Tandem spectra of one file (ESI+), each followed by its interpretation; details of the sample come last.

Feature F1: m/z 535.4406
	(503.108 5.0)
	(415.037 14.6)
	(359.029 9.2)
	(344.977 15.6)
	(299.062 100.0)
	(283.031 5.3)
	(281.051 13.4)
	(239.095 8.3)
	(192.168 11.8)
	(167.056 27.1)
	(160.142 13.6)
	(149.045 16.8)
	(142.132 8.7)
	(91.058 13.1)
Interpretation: Unassigned. tR 12.4 min.

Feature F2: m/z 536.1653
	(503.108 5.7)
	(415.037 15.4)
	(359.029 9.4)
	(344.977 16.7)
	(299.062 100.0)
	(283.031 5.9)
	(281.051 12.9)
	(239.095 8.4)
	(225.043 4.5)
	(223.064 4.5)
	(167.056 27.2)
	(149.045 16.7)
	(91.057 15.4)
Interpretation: No confident match or formula. tR 12.4 min.

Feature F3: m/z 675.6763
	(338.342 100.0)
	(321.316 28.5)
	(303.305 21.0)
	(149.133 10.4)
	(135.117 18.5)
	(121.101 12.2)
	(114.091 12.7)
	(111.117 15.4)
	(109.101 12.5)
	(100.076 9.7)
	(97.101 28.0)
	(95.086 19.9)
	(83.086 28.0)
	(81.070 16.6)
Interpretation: The ion is C44H87N2O2+. Class: Fatty Acyls. (p = 0.99). tR 12.5 min.
Fragment ions: m/z 338.342 C22H44NO+; m/z 321.316 C22H41O+; m/z 303.305 C22H39+; m/z 149.133 C11H17+; m/z 135.117 C10H15+; m/z 121.101 C9H13+; m/z 114.091 C6H12NO+; m/z 111.117 C8H15+; m/z 109.101 C8H13+; m/z 100.076 C5H10NO+; m/z 97.101 C7H13+; m/z 95.086 C7H11+; m/z 83.086 C6H11+; m/z 81.070 C6H9+

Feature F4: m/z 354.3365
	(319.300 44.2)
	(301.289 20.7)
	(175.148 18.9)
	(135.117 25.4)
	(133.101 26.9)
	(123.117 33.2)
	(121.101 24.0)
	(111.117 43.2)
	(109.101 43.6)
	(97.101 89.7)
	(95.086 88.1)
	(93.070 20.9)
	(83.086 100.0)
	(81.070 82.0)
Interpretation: The ion is C22H44NO2+. (p = 0.96). tR 12.5 min.
Fragment ions: m/z 319.300 C22H39O+ (H2O + NH3 lost); m/z 301.289 C22H37+ (2 H2O + NH3 lost); m/z 175.148 C13H19+; m/z 135.117 C10H15+; m/z 133.101 C10H13+; m/z 123.117 C9H15+; m/z 121.101 C9H13+; m/z 111.117 C8H15+; m/z 109.101 C8H13+; m/z 97.101 C7H13+; m/z 95.086 C7H11+; m/z 93.070 C7H9+; m/z 83.086 C6H11+; m/z 81.070 C6H9+

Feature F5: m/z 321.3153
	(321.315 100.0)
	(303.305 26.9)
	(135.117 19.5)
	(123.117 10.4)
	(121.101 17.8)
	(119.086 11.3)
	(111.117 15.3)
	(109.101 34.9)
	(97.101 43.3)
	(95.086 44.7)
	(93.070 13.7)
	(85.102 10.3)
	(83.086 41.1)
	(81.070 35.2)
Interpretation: The ion is C22H41O+. Class: Fatty Acyls. Possibly formed in the source. (p = 1.00). tR 12.5 min.
Fragment ions: m/z 321.315 C22H41O+ precursor; m/z 303.305 C22H39+ (H2O lost); m/z 135.117 C10H15+; m/z 123.117 C9H15+; m/z 121.101 C9H13+; m/z 119.086 C9H11+; m/z 111.117 C8H15+; m/z 109.101 C8H13+; m/z 97.101 C7H13+; m/z 95.086 C7H11+; m/z 93.070 C7H9+; m/z 85.102 C6H13+; m/z 83.086 C6H11+; m/z 81.070 C6H9+

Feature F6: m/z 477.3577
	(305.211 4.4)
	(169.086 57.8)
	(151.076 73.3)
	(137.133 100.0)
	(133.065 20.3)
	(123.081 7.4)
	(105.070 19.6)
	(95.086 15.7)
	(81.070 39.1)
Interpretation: The ion is C29H49O5+. (p = 0.93). tR 12.5 min.
Fragment ions: m/z 305.211 C19H29O3+; m/z 169.086 C9H13O3+; m/z 151.076 C9H11O2+; m/z 137.133 C10H17+; m/z 133.065 C9H9O+; m/z 123.081 C8H11O+; m/z 105.070 C8H9+; m/z 95.086 C7H11+; m/z 81.070 C6H9+

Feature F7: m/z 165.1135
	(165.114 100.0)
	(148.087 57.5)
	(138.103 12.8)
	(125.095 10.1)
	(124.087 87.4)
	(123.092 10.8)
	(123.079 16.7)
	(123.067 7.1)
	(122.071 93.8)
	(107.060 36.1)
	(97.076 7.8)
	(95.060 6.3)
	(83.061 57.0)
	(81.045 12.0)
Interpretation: The ion is C8H13N4+. (p = 1.00). tR 12.5 min.
Fragment ions: m/z 165.114 C8H13N4+ precursor; m/z 148.087 C8H10N3+ (NH3 lost); m/z 138.103 C7H12N3+ (HCN lost); m/z 124.087 C6H10N3+ (C2H3N lost); m/z 123.092 C7H11N2+ (CH2N2 lost); m/z 123.079 C6H9N3+•; m/z 123.067 C5H7N4+ (C3H6 lost); m/z 122.071 C6H8N3+ (C2H5N lost); m/z 107.060 C6H7N2+ (C2H6N2 lost); m/z 97.076 C5H9N2+ (C3H4N2 lost); m/z 95.060 C5H7N2+ (C3H6N2 lost); m/z 83.061 C4H7N2+ (C4H6N2 lost); m/z 81.045 C4H5N2+ (C4H8N2 lost)

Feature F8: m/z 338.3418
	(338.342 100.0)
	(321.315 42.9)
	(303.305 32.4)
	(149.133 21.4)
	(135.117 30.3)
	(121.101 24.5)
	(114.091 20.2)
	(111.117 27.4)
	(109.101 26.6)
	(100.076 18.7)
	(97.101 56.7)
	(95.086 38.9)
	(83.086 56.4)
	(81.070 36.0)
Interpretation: The ion is C22H44NO+. Class: Fatty Acyls. Possibly formed in the source. (p = 1.00). tR 12.5 min.
Fragment ions: m/z 338.342 C22H44NO+ precursor; m/z 321.315 C22H41O+ (NH3 lost); m/z 303.305 C22H39+ (H2O + NH3 lost); m/z 149.133 C11H17+; m/z 135.117 C10H15+; m/z 121.101 C9H13+; m/z 114.091 C6H12NO+; m/z 111.117 C8H15+; m/z 109.101 C8H13+; m/z 100.076 C5H10NO+; m/z 97.101 C7H13+; m/z 95.086 C7H11+; m/z 83.086 C6H11+; m/z 81.070 C6H9+

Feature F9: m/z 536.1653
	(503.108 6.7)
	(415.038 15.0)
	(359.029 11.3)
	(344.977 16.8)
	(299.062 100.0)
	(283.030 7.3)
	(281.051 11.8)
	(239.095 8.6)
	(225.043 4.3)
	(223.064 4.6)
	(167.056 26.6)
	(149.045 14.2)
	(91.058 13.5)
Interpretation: Unknown. tR 12.5 min.

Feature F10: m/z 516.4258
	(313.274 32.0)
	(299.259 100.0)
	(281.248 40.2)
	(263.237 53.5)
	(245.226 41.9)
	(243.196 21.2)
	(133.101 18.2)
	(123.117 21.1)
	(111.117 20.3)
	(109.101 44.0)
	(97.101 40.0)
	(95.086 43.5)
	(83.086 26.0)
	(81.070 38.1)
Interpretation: C29H58NO6+; most likely C29H54O6 as [M+NH4]+. No structure assigned. (p = 0.97). tR 12.5 min.
Fragment ions: m/z 313.274 C19H37O3+; m/z 299.259 C18H35O3+; m/z 281.248 C18H33O2+; m/z 263.237 C18H31O+; m/z 245.226 C18H29+; m/z 243.196 C14H27O3+; m/z 133.101 C10H13+; m/z 123.117 C9H15+; m/z 111.117 C8H15+; m/z 109.101 C8H13+; m/z 97.101 C7H13+; m/z 95.086 C7H11+; m/z 83.086 C6H11+; m/z 81.070 C6H9+

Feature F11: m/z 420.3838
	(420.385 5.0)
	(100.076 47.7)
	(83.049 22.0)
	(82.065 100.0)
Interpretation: The ion is C27H50NO2+. (p = 0.94). tR 12.5 min.
Fragment ions: m/z 420.385 C27H50NO2+ precursor; m/z 100.076 C5H10NO+; m/z 83.049 C5H7O+; m/z 82.065 C5H8N+

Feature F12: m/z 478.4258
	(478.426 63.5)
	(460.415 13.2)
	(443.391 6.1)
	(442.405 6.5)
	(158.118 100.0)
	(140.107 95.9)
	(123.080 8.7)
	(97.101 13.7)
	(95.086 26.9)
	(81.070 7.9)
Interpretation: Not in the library, but it fragments like FA 22:1 amide of gamma-aminobutyric acid offset by +54.0470 = +C4H6. Formula C30H55NO3, [M+H]+. The scaffold is a hypothesis. tR 12.6 min.
Fragment ions: m/z 478.426 C30H56NO3+ precursor; m/z 158.118 C8H16NO2+; m/z 140.107 C8H14NO+; m/z 97.101 C7H13+; m/z 95.086 C7H11+; m/z 81.070 C6H9+

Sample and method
Source given for the study: environmental samples
Instrument: Q Exactive
Study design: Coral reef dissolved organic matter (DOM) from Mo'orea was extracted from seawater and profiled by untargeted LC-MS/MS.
Material: seawater DOM (PPL extract)
Method: Q Exactive LC-MS/MS, PPL extract
Setting: coral reef, Mo'orea
Project: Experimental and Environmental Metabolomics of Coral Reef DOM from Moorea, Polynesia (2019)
